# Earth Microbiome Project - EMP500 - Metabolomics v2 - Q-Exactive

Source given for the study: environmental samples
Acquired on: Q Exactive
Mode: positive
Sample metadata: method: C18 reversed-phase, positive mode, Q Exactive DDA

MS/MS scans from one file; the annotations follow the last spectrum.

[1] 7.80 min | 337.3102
(81.0700 1000) = C6H9+
(95.0855 933) = C7H11+
(83.0857 813) = C6H11+
(121.1011 782)
(109.1012 714) = C8H13+
(97.1012 696) = C7H13+
(69.0702 679) = C5H9+
(135.1168 604)
(97.0648 452) = C6H9O+
(67.0546 448) = C5H7+
(319.2996 412) = C22H39O+ loss of H2O
(225.1314 379)
(57.0703 343) = C4H9+
(301.2887 328) = C22H37+ loss of 2 H2O
[2] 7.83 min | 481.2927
(481.2922 1000) = C28H42NaO5+ precursor
(355.2242 267) = C21H32NaO3+
(189.1636 17) = C14H21+
(95.0855 16) = C7H11+
(267.0654 15)
(109.1012 15) = C8H13+
(113.0597 14) = C6H9O2+
(329.2457 11) = C20H34NaO2+
(81.0701 11) = C6H9+
[3] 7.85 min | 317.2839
(317.2836 1000) = C22H37O+ precursor
(95.0855 593) = C7H11+
(85.0649 429)
(81.0701 424) = C6H9+
(149.1325 414) = C11H17+
(217.1950 369) = C16H25+
(109.1012 365) = C8H13+
(161.1325 297) = C12H17+
(135.1167 295)
(107.0855 294) = C8H11+
(121.1011 290)
(163.1482 241) = C12H19+
(123.1167 230) = C9H15+
(189.1636 214) = C14H21+
[4] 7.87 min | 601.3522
(285.0393 1000) = C15H9O6+
(409.1645 366) = C24H25O6+
(81.0701 321) = C6H9+
(95.0855 270) = C7H11+
(153.0183 206) = C7H5O4+
(137.1325 120) = C10H17+
(341.1024 103) = C19H17O6+
(69.0702 83) = C5H9+
(465.2272 81) = C28H33O6+
(231.0652 52) = C13H11O4+
(407.1499 43) = C24H23O6+
(137.0234 41) = C7H5O3+
[5] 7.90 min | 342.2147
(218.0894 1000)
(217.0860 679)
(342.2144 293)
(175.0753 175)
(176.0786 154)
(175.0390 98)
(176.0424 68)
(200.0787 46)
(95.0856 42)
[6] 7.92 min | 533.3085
(533.3090 1000) = C28H46NaO8+ precursor
(95.0855 423) = C7H11+
(141.0909 350) = C8H13O2+
(163.0729 337) = C8H12NaO2+
(123.0803 237) = C8H11O+
(285.0393 223)
(391.2088 219) = C20H32NaO6+
(393.2248 203) = C20H34NaO6+
(445.2558 198) = C24H38NaO6+ loss of C4H8O2
(81.0700 106) = C6H9+
(243.0989 88) = C13H16NaO3+
(313.2134 81) = C19H30NaO2+
(465.2270 78)
(341.1016 74)
[7] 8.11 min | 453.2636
(255.0652 1000) = C15H11O4+
(311.1277 834) = C19H19O4+
(329.1383 553) = C19H21O5+
(195.0287 450) = C9H7O5+
(379.1908 90) = C24H27O4+ loss of C4H10O
(177.0177 74) = C9H5O4+
(233.0808 74) = C13H13O4+
(243.0650 64) = C14H11O4+
(95.0856 48) = C7H11+
(105.0337 40) = C7H5O+
[8] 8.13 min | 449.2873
(449.2856 1000) = C24H42NaO6+ precursor
(105.0334 154) = C7H5O+
(223.0940 134) = C10H16NaO4+
(325.1065 74)
(389.2656 36) = C22H38NaO4+ loss of C2H4O2
(95.0856 33) = C7H11+
(393.1698 33)
(81.0701 31) = C6H9+
(247.0591 28)
(179.1033 25) = C9H16NaO2+
(106.0366 23)
(241.1040 21) = C10H18NaO5+
(69.0700 19) = C5H9+
(121.1007 15)
[9] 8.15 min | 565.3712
(565.3702 1000) = C30H54NaO8+ precursor
(407.2766 564) = C22H40NaO5+
(339.1777 327) = C16H28NaO6+
(181.0834 266) = C8H14NaO3+
(269.0990 54) = C11H18NaO6+
(331.0938 31)
[10] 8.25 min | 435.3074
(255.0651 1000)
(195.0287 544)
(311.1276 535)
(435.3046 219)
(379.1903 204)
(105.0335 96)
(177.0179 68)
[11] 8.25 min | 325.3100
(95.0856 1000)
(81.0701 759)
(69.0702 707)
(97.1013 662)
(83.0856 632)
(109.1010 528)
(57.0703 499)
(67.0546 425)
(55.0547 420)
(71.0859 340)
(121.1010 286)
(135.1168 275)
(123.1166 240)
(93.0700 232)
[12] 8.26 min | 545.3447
(545.3447 1000) = C30H50NaO7+ precursor
(321.1672 252) = C16H26NaO5+
(163.0729 231) = C8H12NaO2+
(405.2613 160) = C22H38NaO5+
(251.0888 55) = C11H16NaO5+
(181.0831 45) = C8H14NaO3+
(104.1070 15)
[13] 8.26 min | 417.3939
(93.0547 1000) = C3H9O3+
(57.0340 910) = C3H5O+
(75.0443 879) = C3H7O2+
(97.1012 697) = C7H13+
(83.0856 565) = C6H11+
(69.0702 489) = C5H9+
(111.1168 431) = C8H15+
(57.0704 349) = C4H9+
(71.0858 325) = C5H11+
(85.1013 212) = C6H13+
(55.0547 148) = C4H7+
(125.1324 129) = C9H17+
(81.0701 112) = C6H9+
(95.0856 102) = C7H11+
[14] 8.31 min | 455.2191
(386.1487 1000) = C23H23NaO4+•
(371.1252 938) = C22H20NaO4+ loss of C6H12
(343.0940 359) = C20H16NaO4+
(331.0938 205) = C19H16NaO4+
(455.2190 167) = C28H32NaO4+ precursor
(387.1566 94) = C23H24NaO4+ loss of C5H8
(315.0627 77) = C18H12NaO4+
(303.0627 69) = C17H12NaO4+
(318.0862 53)
[15] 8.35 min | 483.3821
(483.3807 1000) = C32H51O3+ precursor
(191.1792 426) = C14H23+
(95.0855 226) = C7H11+
(81.0700 179) = C6H9+
(135.1167 175)
(327.3048 149) = C24H39+
(109.1012 138) = C8H13+
(189.1636 131) = C14H21+
(119.0854 129) = C9H11+
(137.1323 128) = C10H17+
(123.1167 127) = C9H15+
(121.1011 115)
(107.0855 98) = C8H11+
(69.0702 89) = C5H9+
[16] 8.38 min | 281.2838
(281.2838 1000) = C19H37O+ precursor
(71.0495 331) = C4H7O+
(203.0337 274)
(95.0856 247) = C7H11+
(81.0701 193) = C6H9+
(57.0704 178) = C4H9+
(221.0443 160)
(83.0857 137) = C6H11+
(71.0858 130) = C5H11+
(67.0546 128) = C5H7+
(69.0702 123) = C5H9+
(109.1012 122) = C8H13+
(97.1012 93) = C7H13+
(85.1012 85) = C6H13+
[17] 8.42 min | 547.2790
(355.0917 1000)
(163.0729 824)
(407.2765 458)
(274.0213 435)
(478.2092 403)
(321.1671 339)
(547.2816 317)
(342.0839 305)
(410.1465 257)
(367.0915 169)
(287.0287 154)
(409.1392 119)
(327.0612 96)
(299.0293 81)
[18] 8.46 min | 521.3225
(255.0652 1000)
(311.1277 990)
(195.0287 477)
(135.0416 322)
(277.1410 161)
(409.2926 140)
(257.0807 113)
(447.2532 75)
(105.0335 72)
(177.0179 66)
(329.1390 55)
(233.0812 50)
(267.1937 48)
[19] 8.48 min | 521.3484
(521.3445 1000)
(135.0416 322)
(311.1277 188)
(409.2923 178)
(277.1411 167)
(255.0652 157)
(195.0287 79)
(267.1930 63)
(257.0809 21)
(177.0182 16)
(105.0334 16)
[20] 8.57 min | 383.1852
(105.0335 1000) = C7H5O+
(147.0440 648) = C9H7O2+
(259.0600 119) = C14H11O5+
(69.0702 91) = C5H9+
(315.1227 86) = C18H19O5+ loss of C5H8
(383.1852 66) = C23H27O5+ precursor
(68.9974 59) = C3HO2+
(187.0753 45) = C12H11O2+

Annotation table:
1 (337.3102): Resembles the [M+H]+ spectrum of FA 18:2 (m/z 281.2475); the precursor differs by +C4H8. Likely C22H40O2, observed as [M+H]+. Most simply C4H8 more (longer chain), position undetermined. The scaffold is a hypothesis.
2 (481.2927): Likely formula C28H42O5 ([M+Na]+, ion C28H42NaO5+). (p = 0.90)
3 (317.2839): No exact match. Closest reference: 24(S)-hydroxycholesterol, CC(C)C(O)CCC(C)C1CCC2C3CC=C4CC(O)CCC4(C)C3CCC12C ([M+H-H2O]+ 385.3465), shifted by -68.0626 (-C5H8). That gives C22H37O+. Treat the relationship as a lead only.
4 (601.3522): Likely formula C38H48O6 ([M+H]+, ion C38H49O6+).
5 (342.2147): Unassigned.
6 (533.3085): Likely formula C28H46O8 ([M+Na]+, ion C28H46NaO8+). (p = 0.91)
7 (453.2636): The ion is C28H37O5+. Likely class: Benzene and substituted derivatives.
8 (449.2873): Likely formula C24H42O6 ([M+Na]+, ion C24H42NaO6+). (p = 0.97)
9 (565.3712): Likely formula C30H54O8 ([M+Na]+, ion C30H54NaO8+). (p = 0.90)
10 (435.3074): Unknown.
11 (325.3100): Not annotated.
12 (545.3447): Likely formula C30H50O7 ([M+Na]+, ion C30H50NaO7+).
Ranked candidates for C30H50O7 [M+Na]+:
0.07 nahuoic acid A, CC(=CC1C(C(C)=CCC(O)CC(O)C(C)C(O)C(C)C)C(C)=CC2(C)C(O)CC(O)C(C)C12)C(=O)O
0.04 CCC(OC)C(C)C1OC1C(O)C(C)C=CC=C(C)C1OC(=O)CC(O)CCC(C)(O)C(C)C=CC1C
0.03 CCC(=O)CCCC1OC(=O)C=CC=CCC(O)CC(O)C(C)(O)C(O)C(C)CC(C)=CC(C)CC1C (in silico)
0.86 none of these
13 (417.3939): Likely formula C25H52O4 ([M+H]+, ion C25H53O4+).
Ranked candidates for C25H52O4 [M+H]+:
0.20 3-[(2R)-2-hydroxydocosoxy]propane-1,2-diol, CCCCCCCCCCCCCCCCCCCCC(O)COCC(O)CO
0.80 none of these
14 (455.2191): Likely formula C28H32O4 ([M+Na]+, ion C28H32NaO4+).
Ranked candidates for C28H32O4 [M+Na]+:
0.46 CC(C)=CCC1(CC=C(C)C)C(O)=C(C(=O)c2ccccc2)C(=O)C2=C1OC(C)(C)C=C2
0.03 CC(C)=CCOc1cccc2c(=O)c3c(OCC=C(C)C)c(CC=C(C)C)ccc3oc12
0.51 none of these
15 (483.3821): The ion is C32H51O3+. (p = 0.99)
16 (281.2838): The ion is C19H37O+.
17 (547.2790): Not annotated.
18 (521.3225): No confident match or formula.
19 (521.3484): Unassigned.
20 (383.1852): The ion is C23H27O5+. (p = 0.97)
